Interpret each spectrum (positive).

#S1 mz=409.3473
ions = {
    81.070: (21, "C6H9+"),
    95.086: (38, "C7H11+"),
    107.086: (22, "C8H11+"),
    109.102: (16, "C8H13+"),
    119.086: (19, "C9H11+"),
    121.102: (21, "C9H13+"),
    149.133: (18, "C11H17+"),
    177.164: (16, "C13H21+"),
    203.180: (36, "C15H23+"),
    409.347: (100, "C29H45O+ (precursor)")
}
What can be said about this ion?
Level 3: related to the [M+H-H2O]+ ion of Katonic acid methyl ester, COC(=O)C1(C)CCC2(C)CCC3(C)C(=CCC4C5(C)CCC(O)C(C)(C)C5CCC43C)C2C1, with -C2H4O (-44.0262 Da). That gives C29H45O+. The link is tentative. RT 275 s.

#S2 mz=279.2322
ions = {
    67.055: (86, "C5H7+"),
    69.071: (9, "C5H9+"),
    81.071: (100, "C6H9+ (loss of C12H22O2)"),
    95.086: (83, "C7H11+ (loss of C11H20O2)"),
    107.086: (9, "C8H11+ (loss of C10H20O2)"),
    109.102: (35, "C8H13+ (loss of C10H18O2)"),
    123.117: (22, "C9H15+ (loss of C9H16O2)"),
    137.132: (13, "C10H17+ (loss of C8H14O2)"),
    151.148: (8, "C11H19+ (loss of C7H12O2)"),
    279.232: (37, "C18H31O2+ (precursor)")
}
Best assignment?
The ion is C18H31O2+. Class: Fatty Acyls. RT 275 s.

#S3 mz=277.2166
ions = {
    67.055: (25, "C5H7+"),
    79.055: (18, "C6H7+ (loss of C12H22O2)"),
    81.071: (33, "C6H9+ (loss of C12H20O2)"),
    93.071: (49, "C7H9+ (loss of C11H20O2)"),
    95.086: (23, "C7H11+ (loss of C11H18O2)"),
    107.086: (28, "C8H11+ (loss of C10H18O2)"),
    121.102: (19, "C9H13+ (loss of C9H16O2)"),
    135.117: (23, "C10H15+ (loss of C8H14O2)"),
    149.133: (17, "C11H17+ (loss of C7H12O2)"),
    277.216: (100, "C18H29O2+ (precursor)")
}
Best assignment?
The ion is C18H29O2+. RT 276 s.

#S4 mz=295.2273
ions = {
    67.055: (28, "C5H7+"),
    71.087: (42, "C5H11+"),
    81.071: (35, "C6H9+"),
    93.071: (38, "C7H9+"),
    95.086: (25, "C7H11+"),
    99.081: (36, "C6H11O+ (loss of C12H20O2)"),
    121.102: (24, "C9H13+ (loss of C9H18O3)"),
    135.117: (38, "C10H15+ (loss of C8H16O3)"),
    179.143: (100, "C12H19O+ (loss of C6H12O2)"),
    277.217: (86, "C18H29O2+ (loss of H2O)")
}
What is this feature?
Tentative composition C18H31O3+. RT 277 s.

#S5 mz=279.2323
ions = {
    67.055: (81, "C5H7+"),
    69.071: (8, "C5H9+"),
    81.071: (100, "C6H9+ (loss of C12H22O2)"),
    93.071: (8, "C7H9+ (loss of C11H22O2)"),
    95.086: (94, "C7H11+ (loss of C11H20O2)"),
    109.102: (28, "C8H13+ (loss of C10H18O2)"),
    123.117: (20, "C9H15+ (loss of C9H16O2)"),
    137.133: (13, "C10H17+ (loss of C8H14O2)"),
    173.133: 9,
    279.232: (48, "C18H31O2+ (precursor)")
}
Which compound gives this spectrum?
The ion is C18H31O2+. Class: Fatty Acyls. RT 277 s.

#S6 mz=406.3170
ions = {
    67.055: (68, "C5H7+"),
    81.071: (67, "C6H9+"),
    93.071: (21, "C7H9+"),
    95.086: (56, "C7H11+"),
    109.102: (73, "C8H13+"),
    229.144: 72,
    245.227: (71, "C18H29+ (loss of C3H15NO6)"),
    263.237: (100, "C18H31O+ (loss of C3H13NO5)"),
    337.274: 36,
    355.284: 36
}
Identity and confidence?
C21H44NO6+; most likely C21H40O6 as [M+NH4]+. No structure assigned. RT 277 s.

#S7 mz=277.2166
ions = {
    67.055: (44, "C5H7+"),
    71.086: (47, "C5H11+"),
    79.055: (36, "C6H7+ (loss of C12H22O2)"),
    81.071: (48, "C6H9+ (loss of C12H20O2)"),
    93.071: (67, "C7H9+ (loss of C11H20O2)"),
    107.086: (38, "C8H11+ (loss of C10H18O2)"),
    121.101: (33, "C9H13+ (loss of C9H16O2)"),
    135.117: (59, "C10H15+ (loss of C8H14O2)"),
    179.143: (53, "C12H19O+ (loss of C6H10O)"),
    277.216: (100, "C18H29O2+ (precursor)")
}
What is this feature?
The ion is C18H29O2+. RT 278 s.

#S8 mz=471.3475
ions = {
    55.055: (25, "C4H7+"),
    81.071: (19, "C6H9+"),
    83.086: (26, "C6H11+"),
    95.086: (33, "C7H11+"),
    107.086: (18, "C8H11+"),
    109.102: (21, "C8H13+"),
    121.102: (22, "C9H13+"),
    371.259: (32, "C24H35O3+ (loss of C6H12O)"),
    453.338: (45, "C30H45O3+ (loss of H2O)"),
    471.347: (100, "C30H47O4+ (precursor)")
}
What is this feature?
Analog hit: 24(S)-hydroxycholesterol | CC(C)C(O)CCC(C)C1CCC2C3CC=C4CC(O)CCC4(C)C3CCC12C | [M+H-H2O]+ | delta +86.0004 | +C3H2O3. Ion formula C30H47O4+. Treat the relationship as a lead only. RT 278 s.

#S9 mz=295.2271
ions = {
    67.055: (41, "C5H7+"),
    71.086: (61, "C5H11+"),
    81.071: (42, "C6H9+"),
    93.071: (53, "C7H9+"),
    99.081: (50, "C6H11O+ (loss of C12H20O2)"),
    107.086: (37, "C8H11+ (loss of C10H20O3)"),
    121.102: (31, "C9H13+ (loss of C9H18O3)"),
    135.117: (40, "C10H15+ (loss of C8H16O3)"),
    179.143: (100, "C12H19O+ (loss of C6H12O2)"),
    277.217: (99, "C18H29O2+ (loss of H2O)")
}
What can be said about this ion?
The ion is C18H31O3+. RT 279 s.

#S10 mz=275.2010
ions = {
    93.070: (8, "C7H9+ (loss of C11H18O2)"),
    111.081: (24, "C7H11O+ (loss of C11H16O)"),
    123.081: (11, "C8H11O+ (loss of C10H16O)"),
    135.081: (18, "C9H11O+ (loss of C9H16O)"),
    159.117: (9, "C12H15+ (loss of C6H12O2)"),
    171.117: (9, "C13H15+ (loss of C5H12O2)"),
    181.122: (15, "C11H17O2+ (loss of C7H10)"),
    191.143: (100, "C13H19O+ (loss of C5H8O)"),
    229.196: (29, "C17H25+ (loss of CH2O2)"),
    275.201: (49, "C18H27O2+ (precursor)")
}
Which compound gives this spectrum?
The ion is C18H27O2+. RT 280 s.

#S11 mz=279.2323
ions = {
    67.055: (92, "C5H7+"),
    69.071: (9, "C5H9+"),
    81.071: (100, "C6H9+ (loss of C12H22O2)"),
    93.071: (9, "C7H9+ (loss of C11H22O2)"),
    95.086: (98, "C7H11+ (loss of C11H20O2)"),
    109.102: (34, "C8H13+ (loss of C10H18O2)"),
    121.102: (9, "C9H13+ (loss of C9H18O2)"),
    123.117: (20, "C9H15+ (loss of C9H16O2)"),
    137.133: (16, "C10H17+ (loss of C8H14O2)"),
    279.232: (44, "C18H31O2+ (precursor)")
}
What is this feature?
The ion is C18H31O2+. Class: Fatty Acyls. RT 280 s.

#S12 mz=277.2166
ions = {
    67.055: (27, "C5H7+"),
    79.055: (35, "C6H7+ (loss of C12H22O2)"),
    81.071: (40, "C6H9+ (loss of C12H20O2)"),
    93.071: (57, "C7H9+ (loss of C11H20O2)"),
    95.086: (28, "C7H11+ (loss of C11H18O2)"),
    107.086: (36, "C8H11+ (loss of C10H18O2)"),
    121.102: (31, "C9H13+ (loss of C9H16O2)"),
    135.117: (27, "C10H15+ (loss of C8H14O2)"),
    179.144: (35, "C12H19O+ (loss of C6H10O)"),
    277.217: (100, "C18H29O2+ (precursor)")
}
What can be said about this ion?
The ion is C18H29O2+. RT 281 s.

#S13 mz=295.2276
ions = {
    67.055: (28, "C5H7+"),
    71.086: (31, "C5H11+"),
    79.055: (24, "C6H7+"),
    81.071: (31, "C6H9+"),
    93.070: (30, "C7H9+"),
    95.086: (21, "C7H11+"),
    99.081: (30, "C6H11O+ (loss of C12H20O2)"),
    151.112: (27, "C10H15O+ (loss of C8H16O2)"),
    179.143: (38, "C12H19O+ (loss of C6H12O2)"),
    277.216: (100, "C18H29O2+ (loss of H2O)")
}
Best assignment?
Tentative composition C18H31O3+. RT 282 s.

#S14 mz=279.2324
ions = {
    67.055: (92, "C5H7+"),
    69.071: (14, "C5H9+"),
    81.071: (100, "C6H9+ (loss of C12H22O2)"),
    93.070: (12, "C7H9+ (loss of C11H22O2)"),
    95.086: (93, "C7H11+ (loss of C11H20O2)"),
    107.086: (11, "C8H11+ (loss of C10H20O2)"),
    109.102: (36, "C8H13+ (loss of C10H18O2)"),
    123.117: (20, "C9H15+ (loss of C9H16O2)"),
    137.133: (13, "C10H17+ (loss of C8H14O2)"),
    279.232: (42, "C18H31O2+ (precursor)")
}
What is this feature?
The ion is C18H31O2+. May be an in-source fragment. RT 282 s.

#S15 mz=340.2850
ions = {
    67.055: (7, "C5H7+"),
    69.071: (7, "C5H9+"),
    81.071: (10, "C6H9+"),
    93.071: (10, "C7H9+"),
    95.050: (10, "C6H7O+"),
    107.086: (7, "C8H11+"),
    109.102: (6, "C8H13+"),
    151.112: (15, "C10H15O+ (loss of C10H23NO2)"),
    277.216: (100, "C18H29O2+ (loss of C2H9NO)"),
    295.227: (49, "C18H31O3+ (loss of C2H7N)")
}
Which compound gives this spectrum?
C20H38NO3+; most likely C20H34O3 as [M+NH4]+. No structure assigned. RT 283 s.

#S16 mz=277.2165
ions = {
    67.055: (53, "C5H7+"),
    69.071: (40, "C5H9+"),
    79.055: (37, "C6H7+ (loss of C12H22O2)"),
    81.034: (58, "C5H5O+ (loss of C13H24O)"),
    81.071: (51, "C6H9+ (loss of C12H20O2)"),
    93.071: (56, "C7H9+ (loss of C11H20O2)"),
    95.050: (46, "C6H7O+ (loss of C12H22O)"),
    107.086: (36, "C8H11+ (loss of C10H18O2)"),
    151.112: (57, "C10H15O+ (loss of C8H14O)"),
    277.217: (100, "C18H29O2+ (precursor)")
}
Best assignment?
The ion is C18H29O2+. RT 283 s.

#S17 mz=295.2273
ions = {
    67.055: (22, "C5H7+"),
    69.071: (18, "C5H9+"),
    79.055: (16, "C6H7+"),
    81.034: (27, "C5H5O+"),
    81.071: (26, "C6H9+"),
    93.071: (19, "C7H9+"),
    95.050: (18, "C6H7O+"),
    109.102: (14, "C8H13+ (loss of C10H18O3)"),
    151.112: (36, "C10H15O+ (loss of C8H16O2)"),
    277.217: (100, "C18H29O2+ (loss of H2O)")
}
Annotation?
The ion is C18H31O3+. Class: Fatty Acyls. RT 284 s.

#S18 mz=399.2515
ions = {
    55.055: (23, "C4H7+"),
    57.071: (79, "C4H9+"),
    83.086: (26, "C6H11+"),
    98.985: (13, "H4O4P+"),
    101.097: (42, "C6H13O+"),
    138.832: 7,
    143.010: (7, "C2H8O5P+"),
    199.073: (57, "C6H16O5P+"),
    299.162: (100, "C12H28O6P+ (loss of C6H12O)"),
    399.251: (63, "C18H40O7P+ (precursor)")
}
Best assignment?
Putatively Tri(butoxyethyl)phosphate (C18H39O7P, [M+H]+): C(CC)COCCOP(=O)(OCCOCCCC)OCCOCCCC. Class: Organic phosphoric acids and derivatives. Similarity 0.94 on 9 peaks. RT 285 s.

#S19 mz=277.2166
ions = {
    67.055: (50, "C5H7+"),
    69.071: (36, "C5H9+"),
    79.055: (39, "C6H7+ (loss of C12H22O2)"),
    81.034: (57, "C5H5O+ (loss of C13H24O)"),
    81.071: (48, "C6H9+ (loss of C12H20O2)"),
    93.071: (44, "C7H9+ (loss of C11H20O2)"),
    95.050: (40, "C6H7O+ (loss of C12H22O)"),
    107.086: (32, "C8H11+ (loss of C10H18O2)"),
    151.112: (41, "C10H15O+ (loss of C8H14O)"),
    277.217: (100, "C18H29O2+ (precursor)")
}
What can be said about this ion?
The ion is C18H29O2+. RT 285 s.

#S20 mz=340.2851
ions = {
    67.055: (9, "C5H7+"),
    69.071: (5, "C5H9+"),
    81.071: (12, "C6H9+"),
    107.086: (4, "C8H11+"),
    119.086: (5, "C9H11+"),
    133.101: (6, "C10H13+"),
    147.117: (5, "C11H15+ (loss of C9H23NO3)"),
    151.112: (12, "C10H15O+ (loss of C10H23NO2)"),
    277.216: (100, "C18H29O2+ (loss of C2H9NO)"),
    295.227: (46, "C18H31O3+ (loss of C2H7N)")
}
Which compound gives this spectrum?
C20H38NO3+; most likely C20H34O3 as [M+NH4]+. No structure assigned. RT 285 s.

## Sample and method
Sample origin: Plumeria rubra
Mass spectrometer: Q Exactive
Study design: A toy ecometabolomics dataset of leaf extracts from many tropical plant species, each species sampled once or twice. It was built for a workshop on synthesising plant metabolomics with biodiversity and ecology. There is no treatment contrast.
This injection: method: Q Exactive, reverse phase C18, ESI positive; material: leaves; extract: ethyl acetate (100%)
Dataset: sdiv ecometabolomics toydataset
Keywords: ecometabolomics
